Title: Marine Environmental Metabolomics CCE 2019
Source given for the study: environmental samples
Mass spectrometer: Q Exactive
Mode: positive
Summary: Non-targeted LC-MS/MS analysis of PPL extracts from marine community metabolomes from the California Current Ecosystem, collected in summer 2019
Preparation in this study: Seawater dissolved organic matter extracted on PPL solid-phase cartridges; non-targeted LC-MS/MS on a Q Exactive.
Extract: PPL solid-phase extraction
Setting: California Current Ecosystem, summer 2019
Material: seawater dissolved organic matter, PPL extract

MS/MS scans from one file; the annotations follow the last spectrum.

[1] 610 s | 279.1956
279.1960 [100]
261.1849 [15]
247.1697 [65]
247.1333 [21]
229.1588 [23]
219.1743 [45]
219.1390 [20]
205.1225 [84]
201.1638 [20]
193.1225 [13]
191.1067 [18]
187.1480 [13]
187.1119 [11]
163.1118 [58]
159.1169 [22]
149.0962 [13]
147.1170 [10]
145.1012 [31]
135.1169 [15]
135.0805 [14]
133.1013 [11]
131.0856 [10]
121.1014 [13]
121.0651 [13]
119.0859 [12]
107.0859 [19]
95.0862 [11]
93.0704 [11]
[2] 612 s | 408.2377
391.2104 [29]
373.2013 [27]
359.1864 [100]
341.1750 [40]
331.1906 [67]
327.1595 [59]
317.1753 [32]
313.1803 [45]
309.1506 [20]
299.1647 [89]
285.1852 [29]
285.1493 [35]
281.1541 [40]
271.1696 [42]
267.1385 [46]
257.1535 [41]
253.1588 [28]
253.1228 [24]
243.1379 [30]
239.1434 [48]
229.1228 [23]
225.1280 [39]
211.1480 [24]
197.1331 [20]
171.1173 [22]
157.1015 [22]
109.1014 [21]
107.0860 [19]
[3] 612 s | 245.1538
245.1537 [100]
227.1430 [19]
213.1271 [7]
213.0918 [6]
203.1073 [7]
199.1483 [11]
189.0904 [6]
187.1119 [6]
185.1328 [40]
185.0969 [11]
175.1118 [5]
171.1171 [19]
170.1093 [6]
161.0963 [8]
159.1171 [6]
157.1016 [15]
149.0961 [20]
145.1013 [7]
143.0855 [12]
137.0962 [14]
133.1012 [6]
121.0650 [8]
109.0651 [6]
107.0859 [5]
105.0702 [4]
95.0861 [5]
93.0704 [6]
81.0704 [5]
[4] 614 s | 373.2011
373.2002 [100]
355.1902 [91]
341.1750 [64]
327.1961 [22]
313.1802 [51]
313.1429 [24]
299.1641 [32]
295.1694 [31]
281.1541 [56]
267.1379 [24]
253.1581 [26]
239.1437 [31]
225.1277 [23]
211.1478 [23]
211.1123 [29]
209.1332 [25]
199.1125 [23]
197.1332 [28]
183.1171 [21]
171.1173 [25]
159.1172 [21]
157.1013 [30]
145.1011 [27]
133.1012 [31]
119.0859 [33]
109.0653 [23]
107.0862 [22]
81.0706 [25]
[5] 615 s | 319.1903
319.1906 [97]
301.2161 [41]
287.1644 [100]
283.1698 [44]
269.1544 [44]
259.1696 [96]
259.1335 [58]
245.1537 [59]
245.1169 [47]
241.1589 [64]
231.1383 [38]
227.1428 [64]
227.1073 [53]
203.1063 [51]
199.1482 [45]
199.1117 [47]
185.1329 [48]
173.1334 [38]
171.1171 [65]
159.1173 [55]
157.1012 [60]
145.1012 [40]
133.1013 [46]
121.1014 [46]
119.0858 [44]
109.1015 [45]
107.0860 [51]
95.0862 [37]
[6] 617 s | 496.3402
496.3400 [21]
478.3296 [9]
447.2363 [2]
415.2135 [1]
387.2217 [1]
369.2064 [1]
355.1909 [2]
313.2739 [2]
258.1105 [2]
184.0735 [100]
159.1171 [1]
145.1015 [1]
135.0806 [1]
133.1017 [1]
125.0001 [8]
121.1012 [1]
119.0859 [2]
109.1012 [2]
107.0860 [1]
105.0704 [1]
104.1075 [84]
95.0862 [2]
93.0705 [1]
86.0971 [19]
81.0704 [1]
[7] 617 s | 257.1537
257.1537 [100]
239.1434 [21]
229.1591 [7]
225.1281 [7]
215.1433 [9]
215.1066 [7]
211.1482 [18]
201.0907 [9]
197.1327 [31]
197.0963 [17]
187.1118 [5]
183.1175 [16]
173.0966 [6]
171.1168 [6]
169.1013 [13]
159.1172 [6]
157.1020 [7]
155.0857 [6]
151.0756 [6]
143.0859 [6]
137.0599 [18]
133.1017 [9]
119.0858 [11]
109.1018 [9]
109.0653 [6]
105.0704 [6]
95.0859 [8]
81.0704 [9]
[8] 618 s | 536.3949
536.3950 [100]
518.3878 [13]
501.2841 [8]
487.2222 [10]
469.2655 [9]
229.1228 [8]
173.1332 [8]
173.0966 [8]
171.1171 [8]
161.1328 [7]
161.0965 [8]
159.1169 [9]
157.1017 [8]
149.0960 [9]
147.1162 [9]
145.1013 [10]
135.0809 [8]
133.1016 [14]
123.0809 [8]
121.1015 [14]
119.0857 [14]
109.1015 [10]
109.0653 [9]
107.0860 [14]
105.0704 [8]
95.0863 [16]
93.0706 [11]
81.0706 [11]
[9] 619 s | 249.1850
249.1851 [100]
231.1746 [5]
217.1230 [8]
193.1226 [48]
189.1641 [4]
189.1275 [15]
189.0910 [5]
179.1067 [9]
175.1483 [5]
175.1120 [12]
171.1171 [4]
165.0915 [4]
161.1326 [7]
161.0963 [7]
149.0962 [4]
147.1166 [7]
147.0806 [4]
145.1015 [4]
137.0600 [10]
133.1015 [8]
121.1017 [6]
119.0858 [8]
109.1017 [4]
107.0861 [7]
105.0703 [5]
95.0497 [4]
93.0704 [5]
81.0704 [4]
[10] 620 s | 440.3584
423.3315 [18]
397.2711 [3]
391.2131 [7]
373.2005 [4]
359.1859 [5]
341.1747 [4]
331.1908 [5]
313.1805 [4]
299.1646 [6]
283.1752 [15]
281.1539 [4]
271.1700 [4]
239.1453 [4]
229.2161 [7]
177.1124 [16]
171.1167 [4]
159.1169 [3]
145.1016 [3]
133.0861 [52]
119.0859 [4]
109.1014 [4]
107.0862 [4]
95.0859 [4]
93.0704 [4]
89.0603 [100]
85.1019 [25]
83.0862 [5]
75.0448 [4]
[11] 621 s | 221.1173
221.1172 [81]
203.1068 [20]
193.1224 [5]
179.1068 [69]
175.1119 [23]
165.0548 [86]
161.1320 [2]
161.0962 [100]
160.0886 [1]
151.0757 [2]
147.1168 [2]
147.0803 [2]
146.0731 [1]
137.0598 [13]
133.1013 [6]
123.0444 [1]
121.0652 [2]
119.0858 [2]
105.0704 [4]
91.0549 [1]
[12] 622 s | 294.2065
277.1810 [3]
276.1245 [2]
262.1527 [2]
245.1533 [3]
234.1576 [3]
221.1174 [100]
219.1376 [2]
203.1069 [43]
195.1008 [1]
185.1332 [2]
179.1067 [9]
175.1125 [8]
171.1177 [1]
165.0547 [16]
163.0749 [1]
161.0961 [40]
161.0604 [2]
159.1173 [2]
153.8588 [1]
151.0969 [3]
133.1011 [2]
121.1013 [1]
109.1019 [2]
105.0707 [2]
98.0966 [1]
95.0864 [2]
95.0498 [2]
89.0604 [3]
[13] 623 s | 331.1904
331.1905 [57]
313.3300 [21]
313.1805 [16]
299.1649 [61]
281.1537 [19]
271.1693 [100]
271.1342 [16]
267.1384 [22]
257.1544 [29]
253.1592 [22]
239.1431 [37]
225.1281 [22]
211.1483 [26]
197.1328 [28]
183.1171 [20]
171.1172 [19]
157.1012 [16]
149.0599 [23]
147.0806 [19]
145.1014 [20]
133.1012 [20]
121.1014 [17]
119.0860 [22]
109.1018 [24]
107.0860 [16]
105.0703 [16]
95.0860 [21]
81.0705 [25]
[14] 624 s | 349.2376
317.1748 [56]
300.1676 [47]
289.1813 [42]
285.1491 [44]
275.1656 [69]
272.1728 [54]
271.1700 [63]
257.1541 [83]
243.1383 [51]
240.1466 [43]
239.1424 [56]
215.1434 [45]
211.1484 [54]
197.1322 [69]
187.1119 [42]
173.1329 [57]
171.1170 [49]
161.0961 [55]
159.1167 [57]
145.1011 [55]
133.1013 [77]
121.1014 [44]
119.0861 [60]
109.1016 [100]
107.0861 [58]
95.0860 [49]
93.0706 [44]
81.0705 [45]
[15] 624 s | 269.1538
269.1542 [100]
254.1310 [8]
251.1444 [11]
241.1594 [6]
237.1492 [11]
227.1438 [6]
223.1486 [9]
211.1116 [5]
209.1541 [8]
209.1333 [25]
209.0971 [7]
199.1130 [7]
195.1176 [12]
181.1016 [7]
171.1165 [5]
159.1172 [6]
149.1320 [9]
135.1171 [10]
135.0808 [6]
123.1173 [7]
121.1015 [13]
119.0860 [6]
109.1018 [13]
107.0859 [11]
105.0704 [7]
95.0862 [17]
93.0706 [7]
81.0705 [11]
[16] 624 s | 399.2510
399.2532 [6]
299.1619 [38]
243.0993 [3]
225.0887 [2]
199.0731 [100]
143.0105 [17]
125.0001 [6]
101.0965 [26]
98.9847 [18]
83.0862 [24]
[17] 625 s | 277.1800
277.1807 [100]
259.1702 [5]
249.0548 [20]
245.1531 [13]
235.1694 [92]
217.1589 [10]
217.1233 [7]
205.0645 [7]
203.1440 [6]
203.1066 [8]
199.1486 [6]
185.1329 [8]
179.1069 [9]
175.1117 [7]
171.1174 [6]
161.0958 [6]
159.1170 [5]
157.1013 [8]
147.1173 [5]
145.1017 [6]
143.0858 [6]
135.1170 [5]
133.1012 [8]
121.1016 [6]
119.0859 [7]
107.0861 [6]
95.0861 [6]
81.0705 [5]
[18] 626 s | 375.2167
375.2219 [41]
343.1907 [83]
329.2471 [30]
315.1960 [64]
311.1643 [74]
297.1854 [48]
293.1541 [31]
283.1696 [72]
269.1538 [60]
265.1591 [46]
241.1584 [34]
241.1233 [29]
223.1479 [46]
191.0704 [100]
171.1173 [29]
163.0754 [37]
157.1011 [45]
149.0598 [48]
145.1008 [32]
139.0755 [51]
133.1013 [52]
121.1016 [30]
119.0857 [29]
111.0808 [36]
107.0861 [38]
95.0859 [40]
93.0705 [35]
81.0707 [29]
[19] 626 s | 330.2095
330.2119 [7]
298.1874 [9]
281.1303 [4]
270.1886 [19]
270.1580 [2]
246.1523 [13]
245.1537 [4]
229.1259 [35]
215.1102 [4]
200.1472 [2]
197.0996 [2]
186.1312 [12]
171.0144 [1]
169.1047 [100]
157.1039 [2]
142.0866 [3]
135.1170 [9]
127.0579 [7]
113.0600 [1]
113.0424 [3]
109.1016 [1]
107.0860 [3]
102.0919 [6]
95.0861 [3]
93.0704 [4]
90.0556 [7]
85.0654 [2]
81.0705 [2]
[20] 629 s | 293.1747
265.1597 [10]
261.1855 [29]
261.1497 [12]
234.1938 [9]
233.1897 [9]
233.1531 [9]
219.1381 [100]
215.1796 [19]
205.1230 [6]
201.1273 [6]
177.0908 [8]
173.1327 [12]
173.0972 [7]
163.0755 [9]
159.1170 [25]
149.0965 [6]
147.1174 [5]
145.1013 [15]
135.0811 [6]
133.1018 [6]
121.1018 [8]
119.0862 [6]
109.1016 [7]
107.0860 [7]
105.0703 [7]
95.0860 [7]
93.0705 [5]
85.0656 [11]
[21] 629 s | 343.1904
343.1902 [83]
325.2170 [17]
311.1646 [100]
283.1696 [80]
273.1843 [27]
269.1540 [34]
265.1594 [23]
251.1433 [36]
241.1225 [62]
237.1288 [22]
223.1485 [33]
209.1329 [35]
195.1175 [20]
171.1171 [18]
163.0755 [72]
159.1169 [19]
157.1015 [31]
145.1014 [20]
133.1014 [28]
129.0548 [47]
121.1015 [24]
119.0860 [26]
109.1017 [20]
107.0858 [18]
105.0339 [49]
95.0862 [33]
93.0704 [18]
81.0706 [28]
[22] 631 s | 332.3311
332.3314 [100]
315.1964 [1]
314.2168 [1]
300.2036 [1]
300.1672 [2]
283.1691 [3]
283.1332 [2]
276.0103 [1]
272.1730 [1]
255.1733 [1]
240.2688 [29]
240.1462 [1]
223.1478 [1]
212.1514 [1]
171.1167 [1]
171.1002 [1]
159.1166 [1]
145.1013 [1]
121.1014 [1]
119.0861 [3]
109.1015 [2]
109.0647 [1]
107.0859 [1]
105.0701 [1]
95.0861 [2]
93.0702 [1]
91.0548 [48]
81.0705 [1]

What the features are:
1 (279.1956): Ion formula C17H27O3+; adduct and structure open.
Peaks:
- 279.1960 = C17H27O3+ precursor
- 261.1849 = C17H25O2+ loss of H2O
- 247.1697 = C16H23O2+ loss of CH4O
- 229.1588 = C16H21O+ loss of CH6O2
- 219.1743 = C15H23O+ loss of C2H4O2
- 219.1390 = C14H19O2+ loss of C3H8O
- 205.1225 = C13H17O2+ loss of C4H10O
- 201.1638 = C15H21+ loss of C2H6O3
- 193.1225 = C12H17O2+ loss of C5H10O
- 191.1067 = C12H15O2+ loss of C5H12O
- 187.1480 = C14H19+ loss of C3H8O3
- 163.1118 = C11H15O+
- 159.1169 = C12H15+
- 149.0962 = C10H13O+
- 147.1170 = C11H15+
- 145.1012 = C11H13+
- 135.1169 = C10H15+
- 135.0805 = C9H11O+
- 133.1013 = C10H13+
- 131.0856 = C10H11+
- 121.1014 = C9H13+
- 121.0651 = C8H9O+
- 119.0859 = C9H11+
- 107.0859 = C8H11+
- 95.0862 = C7H11+
- 93.0704 = C7H9+
2 (408.2377): Ion C22H34NO6+, likely [M+NH4]+ of C22H30O6; structure open.
Peaks:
- 373.2013 = C22H29O5+ loss of H2O + NH3
- 359.1864 = C21H27O5+ loss of CH7NO
- 341.1750 = C21H25O4+ loss of CH9NO2
- 331.1906 = C20H27O4+ loss of C2H7NO2
- 327.1595 = C20H23O4+ loss of C2H11NO2
- 317.1753 = C19H25O4+ loss of C3H9NO2
- 313.1803 = C20H25O3+ loss of C2H9NO3
- 309.1506 = C20H21O3+ loss of C2H13NO3
- 299.1647 = C19H23O3+
- 285.1852 = C19H25O2+
- 281.1541 = C19H21O2+
- 271.1696 = C18H23O2+
- 257.1535 = C17H21O2+
- 243.1379 = C16H19O2+
- 229.1228 = C15H17O2+
- 211.1480 = C16H19+
- 197.1331 = C15H17+
- 171.1173 = C13H15+
- 157.1015 = C12H13+
- 109.1014 = C8H13+
- 107.0860 = C8H11+
3 (245.1538): Ion formula C16H21O2+; adduct and structure open.
Peaks:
- 245.1537 = C16H21O2+ precursor
- 227.1430 = C16H19O+ loss of H2O
- 203.1073 = C13H15O2+ loss of C3H6
- 199.1483 = C15H19+ loss of CH2O2
- 187.1119 = C13H15O+ loss of C3H6O
- 185.1328 = C14H17+ loss of C2H4O2
- 185.0969 = C13H13O+ loss of C3H8O
- 175.1118 = C12H15O+ loss of C4H6O
- 171.1171 = C13H15+ loss of C3H6O2
- 170.1093 = C13H14+•
- 161.0963 = C11H13O+ loss of C5H8O
- 159.1171 = C12H15+ loss of C4H6O2
- 157.1016 = C12H13+ loss of C4H8O2
- 149.0961 = C10H13O+ loss of C6H8O
- 145.1013 = C11H13+
- 143.0855 = C11H11+
- 137.0962 = C9H13O+
- 133.1012 = C10H13+
- 121.0650 = C8H9O+
- 109.0651 = C7H9O+
- 107.0859 = C8H11+
- 105.0702 = C8H9+
- 95.0861 = C7H11+
- 93.0704 = C7H9+
- 81.0704 = C6H9+
4 (373.2011): Ion formula C22H29O5+; adduct and structure open.
Peaks:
- 373.2002 = C22H29O5+ precursor
- 355.1902 = C22H27O4+ loss of H2O
- 341.1750 = C21H25O4+ loss of CH4O
- 327.1961 = C21H27O3+ loss of CH2O2
- 313.1802 = C20H25O3+ loss of C2H4O2
- 299.1641 = C19H23O3+ loss of C3H6O2
- 295.1694 = C20H23O2+ loss of C2H6O3
- 281.1541 = C19H21O2+ loss of C3H8O3
- 267.1379 = C18H19O2+
- 239.1437 = C17H19O+
- 225.1277 = C16H17O+
- 211.1123 = C15H15O+
- 209.1332 = C16H17+
- 199.1125 = C14H15O+
- 197.1332 = C15H17+
- 183.1171 = C14H15+
- 171.1173 = C13H15+
- 159.1172 = C12H15+
- 157.1013 = C12H13+
- 145.1011 = C11H13+
- 133.1012 = C10H13+
- 119.0859 = C9H11+
- 109.0653 = C7H9O+
- 107.0862 = C8H11+
- 81.0706 = C6H9+
5 (319.1903): Ion formula C19H27O4+; adduct and structure open.
Peaks:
- 319.1906 = C19H27O4+ precursor
- 287.1644 = C18H23O3+ loss of CH4O
- 283.1698 = C19H23O2+ loss of 2 H2O
- 269.1544 = C18H21O2+ loss of CH6O2
- 259.1696 = C17H23O2+ loss of C2H4O2
- 259.1335 = C16H19O3+ loss of C3H8O
- 245.1537 = C16H21O2+ loss of C3H6O2
- 241.1589 = C17H21O+ loss of C2H6O3
- 231.1383 = C15H19O2+ loss of C4H8O2
- 199.1482 = C15H19+
- 199.1117 = C14H15O+
- 185.1329 = C14H17+
- 173.1334 = C13H17+
- 171.1171 = C13H15+
- 159.1173 = C12H15+
- 157.1012 = C12H13+
- 145.1012 = C11H13+
- 133.1013 = C10H13+
- 121.1014 = C9H13+
- 119.0858 = C9H11+
- 109.1015 = C8H13+
- 107.0860 = C8H11+
- 95.0862 = C7H11+
6 (496.3402): [M+H]+ of LPC 16:0, C24H50NO7P (rule-based lipid annotation). The spectrum gives chain length, not branching or attachment site.
Peaks:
- 496.3400 = C24H51NO7P+ precursor
- 478.3296 = C24H49NO6P+ loss of H2O
- 184.0735 = C5H15NO4P+
- 125.0001 = C2H6O4P+
- 104.1075 = C5H14NO+
- 86.0971 = C5H12N+
7 (257.1537): Ion formula C17H21O2+; adduct and structure open.
Peaks:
- 257.1537 = C17H21O2+ precursor
- 239.1434 = C17H19O+ loss of H2O
- 229.1591 = C16H21O+ loss of CO
- 225.1281 = C16H17O+ loss of CH4O
- 215.1433 = C15H19O+ loss of C2H2O
- 215.1066 = C14H15O2+ loss of C3H6
- 211.1482 = C16H19+ loss of CH2O2
- 197.1327 = C15H17+ loss of C2H4O2
- 197.0963 = C14H13O+ loss of C3H8O
- 187.1118 = C13H15O+ loss of C4H6O
- 183.1175 = C14H15+ loss of C3H6O2
- 173.0966 = C12H13O+ loss of C5H8O
- 171.1168 = C13H15+ loss of C4H6O2
- 169.1013 = C13H13+ loss of C4H8O2
- 159.1172 = C12H15+ loss of C5H6O2
- 157.1020 = C12H13+
- 155.0857 = C12H11+
- 151.0756 = C9H11O2+
- 143.0859 = C11H11+
- 137.0599 = C8H9O2+
- 133.1017 = C10H13+
- 119.0858 = C9H11+
- 109.1018 = C8H13+
- 109.0653 = C7H9O+
- 105.0704 = C8H9+
- 95.0859 = C7H11+
- 81.0704 = C6H9+
8 (536.3949): Ion formula C31H54NO6+; adduct and structure open.
Peaks:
- 536.3950 = C31H54NO6+ precursor
- 518.3878 = C31H52NO5+ loss of H2O
- 229.1228 = C15H17O2+
- 173.1332 = C13H17+
- 173.0966 = C12H13O+
- 171.1171 = C13H15+
- 161.1328 = C12H17+
- 161.0965 = C11H13O+
- 159.1169 = C12H15+
- 157.1017 = C12H13+
- 149.0960 = C10H13O+
- 145.1013 = C11H13+
- 135.0809 = C9H11O+
- 133.1016 = C10H13+
- 123.0809 = C8H11O+
- 121.1015 = C9H13+
- 119.0857 = C9H11+
- 109.1015 = C8H13+
- 109.0653 = C7H9O+
- 107.0860 = C8H11+
- 105.0704 = C8H9+
- 95.0863 = C7H11+
- 93.0706 = C7H9+
- 81.0706 = C6H9+
9 (249.1850): Ion formula C16H25O2+; adduct and structure open.
Peaks:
- 249.1851 = C16H25O2+ precursor
- 231.1746 = C16H23O+ loss of H2O
- 193.1226 = C12H17O2+ loss of C4H8
- 189.1641 = C14H21+ loss of C2H4O2
- 189.1275 = C13H17O+ loss of C3H8O
- 179.1067 = C11H15O2+ loss of C5H10
- 175.1483 = C13H19+ loss of C3H6O2
- 175.1120 = C12H15O+ loss of C4H10O
- 171.1171 = C13H15+ loss of C3H10O2
- 165.0915 = C10H13O2+ loss of C6H12
- 161.1326 = C12H17+ loss of C4H8O2
- 161.0963 = C11H13O+ loss of C5H12O
- 149.0962 = C10H13O+
- 147.1166 = C11H15+
- 147.0806 = C10H11O+
- 145.1015 = C11H13+
- 137.0600 = C8H9O2+
- 133.1015 = C10H13+
- 121.1017 = C9H13+
- 119.0858 = C9H11+
- 109.1017 = C8H13+
- 107.0861 = C8H11+
- 105.0703 = C8H9+
- 95.0497 = C6H7O+
- 93.0704 = C7H9+
- 81.0704 = C6H9+
10 (440.3584): Ion C22H50NO7+, likely [M+NH4]+ of C22H46O7; structure open. Likely class: Organooxygen compounds.
Peaks:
- 423.3315 = C22H47O7+ loss of NH3
- 283.1752 = C12H27O7+
- 229.2161 = C14H29O2+
- 177.1124 = C8H17O4+
- 133.0861 = C6H13O3+
- 109.1014 = C8H13+
- 89.0603 = C4H9O2+
- 85.1019 = C6H13+
- 83.0862 = C6H11+
- 75.0448 = C3H7O2+
Chance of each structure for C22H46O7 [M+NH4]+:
- CCCCCCCCCCOCCOCCOCCOCCOCCOCCO 0.44
- CC(C)CCCCCCCOCCOCCOCCOCCOCCOCCO 0.05
- something else 0.51
11 (221.1173): Ion formula C13H17O3+; adduct and structure open.
Peaks:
- 221.1172 = C13H17O3+ precursor
- 203.1068 = C13H15O2+ loss of H2O
- 193.1224 = C12H17O2+ loss of CO
- 179.1068 = C11H15O2+ loss of C2H2O
- 175.1119 = C12H15O+ loss of CH2O2
- 165.0548 = C9H9O3+ loss of C4H8
- 161.0962 = C11H13O+ loss of C2H4O2
- 137.0598 = C8H9O2+ loss of C5H8O
- 133.1013 = C10H13+ loss of C3H4O3
- 105.0704 = C8H9+
12 (294.2065): Ion formula C17H28NO3+; adduct and structure open.
Peaks:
- 221.1174 = C13H17O3+ loss of C4H11N
- 179.1067 = C11H15O2+
- 175.1125 = C12H15O+
- 165.0547 = C9H9O3+
- 161.0961 = C11H13O+
13 (331.1904): Ion formula C20H27O4+; adduct and structure open.
Peaks:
- 331.1905 = C20H27O4+ precursor
- 313.1805 = C20H25O3+ loss of H2O
- 299.1649 = C19H23O3+ loss of CH4O
- 281.1537 = C19H21O2+ loss of CH6O2
- 271.1693 = C18H23O2+ loss of C2H4O2
- 271.1342 = C17H19O3+ loss of C3H8O
- 267.1384 = C18H19O2+ loss of C2H8O2
- 257.1544 = C17H21O2+ loss of C3H6O2
- 253.1592 = C18H21O+ loss of C2H6O3
- 239.1431 = C17H19O+ loss of C3H8O3
- 225.1281 = C16H17O+
- 211.1483 = C16H19+
- 197.1328 = C15H17+
- 183.1171 = C14H15+
- 171.1172 = C13H15+
- 157.1012 = C12H13+
- 149.0599 = C9H9O2+
- 147.0806 = C10H11O+
- 145.1014 = C11H13+
- 133.1012 = C10H13+
- 121.1014 = C9H13+
- 119.0860 = C9H11+
- 109.1018 = C8H13+
- 107.0860 = C8H11+
- 105.0703 = C8H9+
- 95.0860 = C7H11+
- 81.0705 = C6H9+
14 (349.2376): Ion C21H33O4+, likely [M+H]+ of C21H32O4; structure open.
Peaks:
- 289.1813 = C18H25O3+ loss of C3H8O
- 275.1656 = C17H23O3+ loss of C4H10O
- 271.1700 = C18H23O2+ loss of C3H10O2
- 215.1434 = C15H19O+
- 187.1119 = C13H15O+
- 173.1329 = C13H17+
- 171.1170 = C13H15+
- 161.0961 = C11H13O+
- 159.1167 = C12H15+
- 145.1011 = C11H13+
- 133.1013 = C10H13+
- 121.1014 = C9H13+
- 119.0861 = C9H11+
- 109.1016 = C8H13+
- 107.0861 = C8H11+
- 95.0860 = C7H11+
- 93.0706 = C7H9+
- 81.0705 = C6H9+
15 (269.1538): Ion formula C18H21O2+; adduct and structure open. Co-elutes with 18, which gives this ion as a fragment: possibly formed in the source.
Peaks:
- 269.1542 = C18H21O2+ precursor
- 254.1310 = C17H18O2+•
- 251.1444 = C18H19O+ loss of H2O
- 241.1594 = C17H21O+ loss of CO
- 227.1438 = C16H19O+ loss of C2H2O
- 223.1486 = C17H19+ loss of CH2O2
- 211.1116 = C15H15O+ loss of C3H6O
- 209.1333 = C16H17+ loss of C2H4O2
- 209.0971 = C15H13O+ loss of C3H8O
- 199.1130 = C14H15O+ loss of C4H6O
- 195.1176 = C15H15+ loss of C3H6O2
- 181.1016 = C14H13+ loss of C4H8O2
- 171.1165 = C13H15+ loss of C5H6O2
- 159.1172 = C12H15+
- 135.1171 = C10H15+
- 135.0808 = C9H11O+
- 123.1173 = C9H15+
- 121.1015 = C9H13+
- 119.0860 = C9H11+
- 109.1018 = C8H13+
- 107.0859 = C8H11+
- 105.0704 = C8H9+
- 95.0862 = C7H11+
- 93.0706 = C7H9+
- 81.0705 = C6H9+
16 (399.2510): [M+H]+, C18H39O7P, CCCCOCCOP(=O)(OCCOCCCC)OCCOCCCC, Tri(butoxyethyl)phosphate [level 2]. Class: Organic phosphoric acids and derivatives.
Peaks:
- 399.2532 = C18H40O7P+ precursor
- 299.1619 = C12H28O6P+ (*OP(=O)(OCCOCCCC)OCCOCCCC)
- 243.0993 = C8H20O6P+
- 225.0887 = C8H18O5P+
- 199.0731 = C6H16O5P+
- 143.0105 = C2H8O5P+
- 125.0001 = C2H6O4P+
- 101.0965 = C6H13O+ (*CCOCCCC)
- 98.9847 = H4O4P+
- 83.0862 = C6H11+
17 (277.1800): Ion formula C17H25O3+; adduct and structure open.
Peaks:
- 277.1807 = C17H25O3+ precursor
- 259.1702 = C17H23O2+ loss of H2O
- 235.1694 = C15H23O2+ loss of C2H2O
- 217.1589 = C15H21O+ loss of C2H4O2
- 217.1233 = C14H17O2+ loss of C3H8O
- 203.1440 = C14H19O+ loss of C3H6O2
- 203.1066 = C13H15O2+ loss of C4H10O
- 199.1486 = C15H19+ loss of C2H6O3
- 185.1329 = C14H17+ loss of C3H8O3
- 179.1069 = C11H15O2+ loss of C6H10O
- 175.1117 = C12H15O+
- 171.1174 = C13H15+
- 161.0958 = C11H13O+
- 159.1170 = C12H15+
- 157.1013 = C12H13+
- 147.1173 = C11H15+
- 145.1017 = C11H13+
- 143.0858 = C11H11+
- 135.1170 = C10H15+
- 133.1012 = C10H13+
- 121.1016 = C9H13+
- 119.0859 = C9H11+
- 107.0861 = C8H11+
- 95.0861 = C7H11+
- 81.0705 = C6H9+
18 (375.2167): Ion formula C22H31O5+; adduct and structure open.
Peaks:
- 375.2219 = C22H31O5+ precursor
- 343.1907 = C21H27O4+ loss of CH4O
- 315.1960 = C20H27O3+ loss of C2H4O2
- 311.1643 = C20H23O3+ loss of C2H8O2
- 297.1854 = C20H25O2+ loss of C2H6O3
- 293.1541 = C20H21O2+ loss of C2H10O3
- 283.1696 = C19H23O2+ loss of C3H8O3
- 269.1538 = C18H21O2+
- 265.1591 = C19H21O+
- 241.1233 = C16H17O2+
- 191.0704 = C11H11O3+
- 171.1173 = C13H15+
- 163.0754 = C10H11O2+
- 157.1011 = C12H13+
- 149.0598 = C9H9O2+
- 145.1008 = C11H13+
- 139.0755 = C8H11O2+
- 133.1013 = C10H13+
- 121.1016 = C9H13+
- 119.0857 = C9H11+
- 111.0808 = C7H11O+
- 107.0861 = C8H11+
- 95.0859 = C7H11+
- 93.0705 = C7H9+
- 81.0707 = C6H9+
19 (330.2095): Ion C17H32NO3S+, likely [M+H]+ of C17H31NO3S; structure open. Likely class: Carboxylic acids and derivatives.
Peaks:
- 330.2119 = C17H32NO3S+ precursor
- 270.1886 = C15H28NOS+ loss of C2H4O2
- 246.1523 = C12H24NO2S+ loss of C5H8O
- 229.1259 = C12H21O2S+
- 215.1102 = C11H19O2S+
- 186.1312 = C10H20NS+
- 169.1047 = C10H17S+
- 135.1170 = C10H15+
- 127.0579 = C7H11S+
- 102.0919 = C5H12NO+
- 90.0556 = C3H8NO2+
20 (293.1747): Ion formula C17H25O4+; adduct and structure open.
Peaks:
- 261.1497 = C16H21O3+ loss of CH4O
- 219.1381 = C14H19O2+ loss of C3H6O2
- 215.1796 = C16H23+ loss of CH2O4
- 205.1230 = C13H17O2+ loss of C4H8O2
- 201.1273 = C14H17O+ loss of C3H8O3
- 177.0908 = C11H13O2+
- 173.1327 = C13H17+
- 173.0972 = C12H13O+
- 163.0755 = C10H11O2+
- 159.1170 = C12H15+
- 149.0965 = C10H13O+
- 147.1174 = C11H15+
- 145.1013 = C11H13+
- 135.0811 = C9H11O+
- 133.1018 = C10H13+
- 121.1018 = C9H13+
- 119.0862 = C9H11+
- 109.1016 = C8H13+
- 107.0860 = C8H11+
- 105.0703 = C8H9+
- 95.0860 = C7H11+
- 93.0705 = C7H9+
- 85.0656 = C5H9O+
21 (343.1904): Ion formula C21H27O4+; adduct and structure open. May be an in-source fragment of 18.
Peaks:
- 343.1902 = C21H27O4+ precursor
- 311.1646 = C20H23O3+ loss of CH4O
- 283.1696 = C19H23O2+ loss of C2H4O2
- 269.1540 = C18H21O2+ loss of C3H6O2
- 265.1594 = C19H21O+ loss of C2H6O3
- 251.1433 = C18H19O+ loss of C3H8O3
- 241.1225 = C16H17O2+
- 237.1288 = C17H17O+
- 223.1485 = C17H19+
- 209.1329 = C16H17+
- 195.1175 = C15H15+
- 171.1171 = C13H15+
- 163.0755 = C10H11O2+
- 159.1169 = C12H15+
- 157.1015 = C12H13+
- 145.1014 = C11H13+
- 133.1014 = C10H13+
- 129.0548 = C6H9O3+
- 121.1015 = C9H13+
- 119.0860 = C9H11+
- 109.1017 = C8H13+
- 107.0858 = C8H11+
- 105.0339 = C7H5O+
- 95.0862 = C7H11+
- 93.0704 = C7H9+
- 81.0706 = C6H9+
22 (332.3311): Benzyl-dimethyl-tetradecylammonium, CCCCCCCCCCCCCC[N+](C)(C)Cc1ccccc1 or a close isomer (C23H42N, [M]+). Likely class: Benzene and substituted derivatives.
Peaks:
- 332.3314 = C23H42N+ precursor
- 240.2688 = C16H34N+ loss of C7H8
- 119.0861 = C9H11+
- 91.0548 = C7H7+
Chance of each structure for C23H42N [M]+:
- Benzyl-dimethyl-tetradecylammonium, CCCCCCCCCCCCCC[N+](C)(C)Cc1ccccc1 0.92
- something else 0.08
